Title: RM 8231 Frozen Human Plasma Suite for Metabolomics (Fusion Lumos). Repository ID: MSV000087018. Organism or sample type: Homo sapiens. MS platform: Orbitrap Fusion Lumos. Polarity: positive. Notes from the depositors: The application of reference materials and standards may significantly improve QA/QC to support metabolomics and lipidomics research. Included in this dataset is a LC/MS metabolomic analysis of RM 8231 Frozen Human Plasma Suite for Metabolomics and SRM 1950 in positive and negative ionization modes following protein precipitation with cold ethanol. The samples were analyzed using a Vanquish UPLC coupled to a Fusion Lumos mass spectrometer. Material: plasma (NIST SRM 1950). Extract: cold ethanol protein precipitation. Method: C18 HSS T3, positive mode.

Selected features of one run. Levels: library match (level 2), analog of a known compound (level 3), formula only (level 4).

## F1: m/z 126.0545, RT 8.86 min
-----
126.0541 <0.35> "C6H8NO2+ (precursor)"
108.0436 <0.20> "C6H6NO+"
98.0592 <0.10> "C5H8NO+"
84.0437 <0.09> "C4H6NO+"
83.0723 <0.09>
80.0488 <1.00> "C5H6N+"
70.0646 <0.09> "C4H8N+"
56.0491 <0.12> "C3H6N+"
55.0538 <0.06> "C4H7+"
53.0382 <0.17> "C4H5+"
-----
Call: Ion formula C6H8NO2+; adduct and structure open.

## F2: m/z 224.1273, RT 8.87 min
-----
224.1271 <0.48> "C12H18NO3+ (precursor)"
210.0107 <0.16>
165.0538 <0.48> "C9H9O3+"
121.0640 <0.39> "C8H9O+"
119.0480 <0.11> "C8H7O+"
95.0483 <0.11> "C6H7O+"
93.0692 <1.00> "C7H9+"
91.0536 <0.29> "C7H7+"
79.0536 <0.34> "C6H7+"
58.0648 <0.33> "C3H8N+"
-----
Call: Ion formula C12H18NO3+; adduct and structure open.
Structure candidates for C12H18NO3 [M]+, most likely first: 0.10 tyrosine betaine, C[N+](C)(C)C(Cc1ccc(O)cc1)C(=O)O; 0.05 C[N+](C)(C)CC(OC(=O)O)c1ccccc1 (in silico); 0.85 none of these

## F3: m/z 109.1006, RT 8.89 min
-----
109.1003 <0.32> "C8H13+ (precursor)"
95.0484 <0.28>
94.0406 <0.48>
81.0692 <0.55> "C6H9+"
81.0328 <0.20>
79.0536 <0.51> "C6H7+"
67.0537 <1.00> "C5H7+"
65.0381 <0.19> "C5H5+"
55.0538 <0.28> "C4H7+"
53.0382 <0.55> "C4H5+"
-----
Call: Ion formula C8H13+; adduct and structure open.

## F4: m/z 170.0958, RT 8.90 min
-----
170.0956 <1.00> "C12H12N+ (precursor)"
153.0694 <0.04> "C12H9+"
152.0705 <0.04>
124.0748 <0.07>
110.0590 <0.06>
96.0799 <0.05>
93.0566 <0.85> "C6H7N+•"
92.0487 <0.41> "C6H6N+"
82.0645 <0.04> "C5H8N+"
65.0380 <0.07> "C5H5+"
-----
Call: Ion formula C12H12N+; adduct and structure open.

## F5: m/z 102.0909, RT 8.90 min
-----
102.0906 <0.09> "C5H12NO+ (precursor)"
85.0278 <0.21>
74.0595 <0.10> "C3H8NO+"
72.0802 <0.12> "C4H10N+"
60.0440 <0.14> "C2H6NO+"
58.0647 <0.08> "C3H8N+"
57.0331 <0.11> "C3H5O+"
56.9644 <0.11>
56.0491 <1.00> "C3H6N+"
55.0539 <0.23> "C4H7+"
-----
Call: Ion formula C5H12NO+; adduct and structure open. Possibly formed in the source.

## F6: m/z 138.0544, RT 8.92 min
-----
138.0540 <1.00> "C7H8NO2+ (precursor)"
123.0418 <0.31>
110.0703 <0.45>
110.0593 <0.61> "C6H8NO+"
96.0437 <0.39> "C5H6NO+"
94.0280 <0.62> "C5H4NO+"
83.0597 <0.52>
80.0489 <0.33> "C5H6N+"
69.0442 <0.49>
56.0491 <0.36> "C3H6N+"
-----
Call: Ion formula C7H8NO2+; adduct and structure open.

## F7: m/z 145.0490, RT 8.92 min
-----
99.0433 <1.00> "C5H7O2+"
85.0277 <0.16> "C4H5O2+"
84.9590 <0.75>
83.0121 <0.26> "C4H3O2+"
81.0328 <0.18> "C5H5O+"
71.0486 <0.62> "C4H7O+"
57.0331 <0.21> "C3H5O+"
56.9644 <0.44>
55.0174 <0.34> "C3H3O+"
53.0382 <0.42> "C4H5+"
-----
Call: Ion formula C6H9O4+; adduct and structure open.

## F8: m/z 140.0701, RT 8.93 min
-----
140.0696 <0.31> "C7H10NO2+ (precursor)"
138.0545 <0.11>
122.0592 <0.26> "C7H8NO+"
112.0748 <0.15> "C6H10NO+"
108.0436 <0.31> "C6H6NO+"
94.0644 <1.00> "C6H8N+"
80.0488 <0.17> "C5H6N+"
68.0491 <0.10> "C4H6N+"
67.0537 <0.16> "C5H7+"
53.0382 <0.14> "C4H5+"
-----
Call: Ion formula C7H10NO2+; adduct and structure open.

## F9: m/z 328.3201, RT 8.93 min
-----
328.3188 <0.20> "C20H42NO2+ (precursor)"
314.2078 <0.07>
297.0430 <0.05>
283.2624 <0.44>
164.9192 <0.05>
90.0908 <0.21> "C4H12NO+"
84.9594 <0.05>
72.0802 <1.00> "C4H10N+"
71.0852 <0.06> "C5H11+"
57.0694 <0.07> "C4H9+"
-----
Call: C20H42NO2+; most likely C20H41NO2 as [M+H]+. No structure assigned.
Structure candidates for C20H41NO2 [M+H]+, most likely first: 0.16 2-(dimethylamino)ethyl hexadecanoate, CCCCCCCCCCCCCCCC(=O)OCCN(C)C; 0.09 1-(dimethylamino)ethyl hexadecanoate, CCCCCCCCCCCCCCCC(=O)OC(C)N(C)C; 0.75 none of these

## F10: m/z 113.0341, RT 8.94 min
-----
113.0338 <0.82> "C4H5N2O2+ (precursor)"
96.0073 <0.61> "C4H2NO2+"
95.0233 <0.08> "C4H3N2O+"
71.0485 <0.04>
70.0282 <1.00> "C3H4NO+"
69.0441 <0.06> "C3H5N2+"
68.0125 <0.05> "C3H2NO+"
67.0537 <0.09>
62.9285 <0.07>
56.9643 <0.05>
-----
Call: Level 2: Uracil | C4H4N2O2 | [M+H]+ | O=c1[nH]ccc(=O)[nH]1

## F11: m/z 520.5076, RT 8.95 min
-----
502.4972 <0.29>
301.0589 <0.45>
300.0612 <0.99>
299.0610 <1.00>
264.2677 <0.50> "C18H34N+"
178.0311 <0.55>
167.0547 <0.79>
149.0441 <0.34>
91.0567 <0.49>
73.0462 <0.43>
-----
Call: Cer 18:1;O2/16:0, C34H67NO3, [M+H-H2O]+; ceramide by its class-specific fragments.

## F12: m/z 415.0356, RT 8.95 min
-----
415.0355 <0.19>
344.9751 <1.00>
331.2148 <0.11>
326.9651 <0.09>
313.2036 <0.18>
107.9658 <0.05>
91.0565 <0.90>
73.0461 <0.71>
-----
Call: No annotation.

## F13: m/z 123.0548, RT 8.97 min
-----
123.0545 <1.00> "C6H7N2O+ (precursor)"
96.0437 <0.30> "C5H6NO+"
95.0484 <0.04>
80.0488 <0.96> "C5H6N+"
67.0537 <0.05>
53.0382 <0.09> "C4H5+"
-----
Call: [M+H]+, C6H6N2O, c1cncc(C(N)=O)c1, Nicotinamide [level 2] The isomer Isonicotinamide (NC(=O)c1ccncc1) fits about as well.

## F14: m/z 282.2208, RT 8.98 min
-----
282.2206 <1.00> "C20H28N+ (precursor)"
270.9922 <0.03>
268.9776 <0.08>
267.9981 <0.07>
211.1344 <0.10> "C15H17N+•"
210.1273 <0.04>
134.0955 <0.34> "C9H12N+"
102.9696 <0.03>
84.9589 <0.13>
57.0695 <0.04> "C4H9+"
-----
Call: Ion formula C20H28N+; adduct and structure open.
Structure candidates for C20H27N [M+H]+, most likely first: 0.15 N-phenyl-4-(2,4,4-trimethylpentan-2-yl)aniline, CC(C)(C)CC(C)(C)c1ccc(Nc2ccccc2)cc1; 0.04 DBDPA, CC(C)(C)c1ccc(Nc2ccc(C(C)(C)C)cc2)cc1; 0.81 none of these

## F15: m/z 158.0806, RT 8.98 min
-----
158.0803 <1.00> "C7H12NO3+ (precursor)"
112.0747 <0.26> "C6H10NO+"
98.0592 <0.57> "C5H8NO+"
84.0437 <0.23> "C4H6NO+"
81.0328 <0.25> "C5H5O+"
70.0645 <0.26> "C4H8N+"
69.0693 <0.35> "C5H9+"
68.0489 <0.20> "C4H6N+"
56.0491 <0.28> "C3H6N+"
55.0538 <0.32> "C4H7+"
-----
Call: Tentative composition C7H12NO3+.

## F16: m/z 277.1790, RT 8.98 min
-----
277.1790 <0.32> "C17H25O3+ (precursor)"
235.1955 <0.05>
235.1683 <1.00> "C15H23O2+"
179.1057 <0.21> "C11H15O2+"
95.0848 <0.07> "C7H11+"
93.0694 <0.06> "C7H9+"
84.9591 <0.05>
81.0698 <0.05> "C6H9+"
67.0537 <0.04> "C5H7+"
57.0694 <0.32> "C4H9+"
-----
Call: Ion formula C17H25O3+; adduct and structure open.

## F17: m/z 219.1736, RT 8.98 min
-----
219.1734 <1.00> "C15H23O+ (precursor)"
203.1420 <0.54> "C14H19O+"
121.1004 <0.18> "C9H13+"
107.0850 <0.12> "C8H11+"
95.0485 <0.13> "C6H7O+"
93.0692 <0.17> "C7H9+"
84.9590 <0.33>
81.0692 <0.12> "C6H9+"
79.0536 <0.13> "C6H7+"
56.9643 <0.13>
-----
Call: Ion formula C15H23O+; adduct and structure open.
Structure candidates for C15H24O2 [M+H-H2O]+, most likely first: 0.28 3,5-Di-tert-butyl-4-hydroxybenzyl alcohol, CC(C)(C)c1cc(CO)cc(C(C)(C)C)c1O; 0.72 none of these

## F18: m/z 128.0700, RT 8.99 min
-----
128.0699 <0.20> "C6H10NO2+ (precursor)"
100.0749 <0.66> "C5H10NO+"
83.0723 <0.05>
82.0645 <0.24> "C5H8N+"
70.0646 <1.00> "C4H8N+"
55.0538 <0.08> "C4H7+"
-----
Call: Ion formula C6H10NO2+; adduct and structure open. Possibly formed in the source.

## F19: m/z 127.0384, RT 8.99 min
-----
127.0381 <1.00> "C6H7O3+ (precursor)"
113.0181 <0.22>
109.0277 <0.11> "C6H5O2+"
99.0433 <0.11> "C5H7O2+"
99.0026 <0.15>
81.0328 <0.19> "C5H5O+"
71.0486 <0.16> "C4H7O+"
62.9286 <0.32>
55.0175 <0.58> "C3H3O+"
53.0382 <0.38> "C4H5+"
-----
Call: Ion formula C6H7O3+; adduct and structure open.

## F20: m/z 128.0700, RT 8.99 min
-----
103.0534 <0.04>
102.0906 <0.05>
84.0801 <1.00> "C5H10N+"
84.0437 <0.32> "C4H6NO+"
82.0645 <0.04> "C5H8N+"
72.0802 <0.08> "C4H10N+"
56.0491 <0.20> "C3H6N+"
55.0538 <0.23> "C4H7+"
-----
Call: Ion formula C6H10NO2+; adduct and structure open. Possibly formed in the source.
